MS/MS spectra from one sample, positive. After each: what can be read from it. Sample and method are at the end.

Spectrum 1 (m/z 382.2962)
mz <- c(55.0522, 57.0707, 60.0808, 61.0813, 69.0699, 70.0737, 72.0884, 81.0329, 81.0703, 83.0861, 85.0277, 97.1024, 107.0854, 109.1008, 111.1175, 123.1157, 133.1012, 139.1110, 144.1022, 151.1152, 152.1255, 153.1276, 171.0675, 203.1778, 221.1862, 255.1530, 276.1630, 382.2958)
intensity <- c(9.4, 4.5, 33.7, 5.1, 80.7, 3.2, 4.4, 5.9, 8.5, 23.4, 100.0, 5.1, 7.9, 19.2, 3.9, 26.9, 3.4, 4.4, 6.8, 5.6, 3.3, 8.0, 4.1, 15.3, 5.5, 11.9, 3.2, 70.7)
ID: Level 3: CAR 15:2 | C22H39NO4 | [M+H]+. Eluted at 14.1 min.
Peak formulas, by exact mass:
- 382.2958: precursor
- 153.1276: C10H17O+
- 144.1022: C7H14NO2+
- 139.1110: C9H15O+
- 123.1157: C9H15+
- 109.1008: C8H13+
- 107.0854: C8H11+
- 85.0277: C4H5O2+
- 83.0861: C6H11+
- 81.0703: C6H9+
- 81.0329: C5H5O+
- 69.0699: C5H9+
- 60.0808: C3H10N+
- 57.0707: C4H9+

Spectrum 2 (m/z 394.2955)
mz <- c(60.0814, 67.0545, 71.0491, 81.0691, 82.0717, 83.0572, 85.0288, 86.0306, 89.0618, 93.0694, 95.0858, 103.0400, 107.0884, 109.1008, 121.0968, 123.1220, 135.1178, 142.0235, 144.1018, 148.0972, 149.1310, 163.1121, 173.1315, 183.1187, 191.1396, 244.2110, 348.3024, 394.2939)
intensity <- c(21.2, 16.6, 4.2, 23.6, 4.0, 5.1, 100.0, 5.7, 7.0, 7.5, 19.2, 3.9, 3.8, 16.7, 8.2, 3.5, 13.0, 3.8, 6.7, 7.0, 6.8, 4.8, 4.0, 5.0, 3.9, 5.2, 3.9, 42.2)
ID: Composition C23H40NO4+; not identified further. (p = 1.00). Eluted at 14.2 min.
Peak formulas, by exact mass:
- 394.2939: precursor
- 173.1315: C13H17+
- 163.1121: C11H15O+
- 148.0972: C6H14NO3+
- 144.1018: C7H14NO2+
- 109.1008: C8H13+
- 95.0858: C7H11+
- 93.0694: C7H9+
- 85.0288: C4H5O2+
- 81.0691: C6H9+
- 71.0491: C4H7O+
- 67.0545: C5H7+
- 60.0814: C3H10N+

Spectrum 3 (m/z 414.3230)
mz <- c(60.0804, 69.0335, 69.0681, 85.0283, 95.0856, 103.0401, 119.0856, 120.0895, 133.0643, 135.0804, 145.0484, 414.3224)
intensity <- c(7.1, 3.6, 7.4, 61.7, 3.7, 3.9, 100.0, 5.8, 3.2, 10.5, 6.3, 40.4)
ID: CAR 16:1;O, C23H43NO5, [M+H]+; acylcarnitine by its class-specific fragments. Eluted at 14.2 min.
Peak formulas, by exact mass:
- 414.3224: precursor
- 145.0484: C6H9O4+
- 135.0804: C9H11O+
- 119.0856: C9H11+
- 85.0283: C4H5O2+
- 60.0804: C3H10N+

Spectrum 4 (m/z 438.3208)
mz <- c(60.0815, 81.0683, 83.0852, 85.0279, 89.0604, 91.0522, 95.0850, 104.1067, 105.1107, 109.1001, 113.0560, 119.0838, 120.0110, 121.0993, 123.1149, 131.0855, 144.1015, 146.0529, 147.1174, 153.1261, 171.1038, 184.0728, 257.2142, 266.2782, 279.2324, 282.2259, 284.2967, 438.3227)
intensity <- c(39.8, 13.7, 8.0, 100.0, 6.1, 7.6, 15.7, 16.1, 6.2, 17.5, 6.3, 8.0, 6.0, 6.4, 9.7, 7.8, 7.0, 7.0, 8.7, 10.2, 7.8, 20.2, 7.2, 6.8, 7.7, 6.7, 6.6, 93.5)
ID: [M+H]+ of CAR 18:3;O, C25H43NO5 (rule-based lipid annotation). Eluted at 14.2 min.
Peak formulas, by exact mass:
- 438.3227: precursor
- 279.2324: C18H31O2+
- 184.0728: C9H12O4+•
- 147.1174: C11H15+
- 144.1015: C7H14NO2+
- 131.0855: C10H11+
- 109.1001: C8H13+
- 104.1067: C5H14NO+
- 95.0850: C7H11+
- 85.0279: C4H5O2+
- 83.0852: C6H11+
- 60.0815: C3H10N+

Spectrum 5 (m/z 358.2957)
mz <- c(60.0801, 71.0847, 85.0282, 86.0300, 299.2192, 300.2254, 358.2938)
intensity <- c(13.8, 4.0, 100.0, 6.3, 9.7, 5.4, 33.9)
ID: CAR 13:0, C20H39NO4, [M+H]+; acylcarnitine by its class-specific fragments. Eluted at 14.3 min.
Peak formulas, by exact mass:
- 358.2938: precursor
- 85.0282: C4H5O2+
- 60.0801: C3H10N+

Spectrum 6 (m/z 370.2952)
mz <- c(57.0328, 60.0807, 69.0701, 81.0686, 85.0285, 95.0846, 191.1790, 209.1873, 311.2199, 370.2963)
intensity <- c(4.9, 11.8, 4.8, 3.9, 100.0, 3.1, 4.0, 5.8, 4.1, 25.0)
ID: acylcarnitine; CAR 14:1; C21H39NO4; [M+H]+. Eluted at 14.3 min.
Peak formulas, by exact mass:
- 370.2963: precursor
- 311.2199: C18H31O4+ (loss of C3H9N)
- 85.0285: C4H5O2+
- 69.0701: C5H9+
- 60.0807: C3H10N+
- 57.0328: C3H5O+

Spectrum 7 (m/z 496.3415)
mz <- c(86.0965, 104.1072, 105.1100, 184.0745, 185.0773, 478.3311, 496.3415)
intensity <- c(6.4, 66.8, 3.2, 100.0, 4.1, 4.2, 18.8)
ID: lysophosphatidylcholine; LPC 16:0; C24H50NO7P; [M+H]+. Eluted at 14.4 min.
Peak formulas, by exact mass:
- 496.3415: precursor
- 478.3311: C24H49NO6P+ (loss of H2O)
- 184.0745: C12H10NO+
- 104.1072: C5H14NO+
- 86.0965: C5H12N+

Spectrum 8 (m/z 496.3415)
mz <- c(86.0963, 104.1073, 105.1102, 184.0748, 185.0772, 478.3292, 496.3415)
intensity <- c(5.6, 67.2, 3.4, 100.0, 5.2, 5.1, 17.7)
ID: [M]+ of LPC 16:0, C24H51NO7P; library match, given at the level the spectrum supports. Eluted at 14.4 min.
Peak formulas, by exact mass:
- 496.3415: precursor
- 478.3292: C24H49NO6P+ (loss of H2O)
- 184.0748: C12H10NO+
- 104.1073: C5H14NO+
- 86.0963: C5H12N+

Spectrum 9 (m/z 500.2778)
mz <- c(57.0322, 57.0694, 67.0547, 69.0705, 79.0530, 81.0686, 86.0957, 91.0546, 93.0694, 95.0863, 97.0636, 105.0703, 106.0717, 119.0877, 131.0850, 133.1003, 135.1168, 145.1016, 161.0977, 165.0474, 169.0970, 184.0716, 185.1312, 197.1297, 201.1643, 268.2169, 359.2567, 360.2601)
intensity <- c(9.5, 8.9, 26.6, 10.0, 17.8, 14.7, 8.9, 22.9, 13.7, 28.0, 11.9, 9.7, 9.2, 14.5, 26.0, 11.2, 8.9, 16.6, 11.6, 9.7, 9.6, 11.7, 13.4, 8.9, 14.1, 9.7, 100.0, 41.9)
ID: Composition C25H43NO7P+; not identified further. (p = 0.96). Eluted at 14.4 min.
Peak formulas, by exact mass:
- 359.2567: C23H35O3+
- 201.1643: C15H21+
- 197.1297: C8H22O3P+
- 185.1312: C14H17+
- 184.0716: C9H12O4+•
- 145.1016: C11H13+
- 135.1168: C10H15+
- 133.1003: C10H13+
- 131.0850: C10H11+
- 105.0703: C8H9+
- 95.0863: C7H11+
- 93.0694: C7H9+
- 91.0546: C7H7+
- 86.0957: C5H12N+
- 69.0705: C5H9+
- 67.0547: C5H7+
- 57.0694: C4H9+

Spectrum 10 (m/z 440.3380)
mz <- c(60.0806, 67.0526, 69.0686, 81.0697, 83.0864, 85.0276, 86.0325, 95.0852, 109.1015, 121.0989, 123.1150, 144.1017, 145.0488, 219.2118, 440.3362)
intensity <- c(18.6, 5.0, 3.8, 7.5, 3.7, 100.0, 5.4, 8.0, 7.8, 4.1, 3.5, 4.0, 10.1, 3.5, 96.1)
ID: [M+H]+ of CAR 18:2;O, C25H45NO5 (rule-based lipid annotation). The places of the oxygens and of any double bond are not determined. Eluted at 14.4 min.
Peak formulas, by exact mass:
- 440.3362: precursor
- 145.0488: C6H9O4+
- 144.1017: C7H14NO2+
- 109.1015: C8H13+
- 95.0852: C7H11+
- 85.0276: C4H5O2+
- 81.0697: C6H9+
- 60.0806: C3H10N+

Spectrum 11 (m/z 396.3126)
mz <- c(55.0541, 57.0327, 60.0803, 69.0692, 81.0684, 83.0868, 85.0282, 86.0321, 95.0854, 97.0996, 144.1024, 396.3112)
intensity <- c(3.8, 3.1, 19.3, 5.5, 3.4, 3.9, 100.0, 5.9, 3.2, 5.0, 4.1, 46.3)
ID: Composition C23H42NO4+; not identified further. Likely class: Fatty Acyls. (p = 1.00). Eluted at 14.5 min.
Peak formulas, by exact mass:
- 396.3112: precursor
- 144.1024: C7H14NO2+
- 85.0282: C4H5O2+
- 69.0692: C5H9+
- 60.0803: C3H10N+

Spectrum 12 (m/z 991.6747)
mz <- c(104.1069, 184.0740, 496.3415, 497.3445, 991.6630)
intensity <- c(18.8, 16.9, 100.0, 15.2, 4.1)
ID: Composition C48H101N2O14P2+; not identified further. Likely class: Glycerophospholipids. (p = 0.98). Eluted at 14.5 min.
Peak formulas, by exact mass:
- 991.6630: precursor
- 184.0740: C5H15NO4P+
- 104.1069: C5H14NO+

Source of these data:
Species named by the depositors: Homo sapiens
Acquired on: 6545 Q-TOF LC/MS
Project: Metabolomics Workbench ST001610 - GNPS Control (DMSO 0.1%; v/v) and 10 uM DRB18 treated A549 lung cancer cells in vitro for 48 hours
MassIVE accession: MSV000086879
